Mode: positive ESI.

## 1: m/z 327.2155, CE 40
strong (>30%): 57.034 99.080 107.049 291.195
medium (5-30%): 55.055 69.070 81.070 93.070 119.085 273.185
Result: Tentative composition C18H31O5+. Another ion of the same compound would help confirm this. Eluted at 9.5 min.
Fragment ions: m/z 55.055 C4H7+ | m/z 57.034 C3H5O+ | m/z 69.070 C5H9+ | m/z 81.070 C6H9+ | m/z 93.070 C7H9+ | m/z 99.080 C6H11O+ | m/z 107.049 C7H7O+ | m/z 119.085 C9H11+ | m/z 273.185 C18H25O2+ loss of 3 H2O | m/z 291.195 C18H27O3+ loss of 2 H2O

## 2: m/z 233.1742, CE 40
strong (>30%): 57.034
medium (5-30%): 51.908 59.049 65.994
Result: The ion is C12H25O4+. Eluted at 9.7 min.
Fragment ions: m/z 57.034 C3H5O+ | m/z 59.049 C3H7O+

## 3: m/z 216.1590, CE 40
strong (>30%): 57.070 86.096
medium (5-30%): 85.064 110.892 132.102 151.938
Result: C11H22NO3+; most likely C11H21NO3 as [M+H]+. No structure assigned. Class: Carboxylic acids and derivatives. Eluted at 9.9 min.
Fragment ions: m/z 57.070 C4H9+ | m/z 85.064 C5H9O+ | m/z 86.096 C5H12N+ | m/z 132.102 C6H14NO2+ loss of C5H8O
Chance of each structure for C11H21NO3 [M+H]+: 4-methyl-2-(3-methylbutanoylamino)pentanoic acid, CC(C)CC(=O)NC(CC(C)C)C(=O)O (in silico): 0.05 | 4-methyl-2-(2-methylbutanoylamino)pentanoic acid, CCC(C)C(=O)NC(CC(C)C)C(=O)O: 0.05 | other: 0.90

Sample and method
Organism or sample type: Canis lupus familiaris
Mass spectrometer: Thermo Q Exactive Orbitrap
Material: serum
Run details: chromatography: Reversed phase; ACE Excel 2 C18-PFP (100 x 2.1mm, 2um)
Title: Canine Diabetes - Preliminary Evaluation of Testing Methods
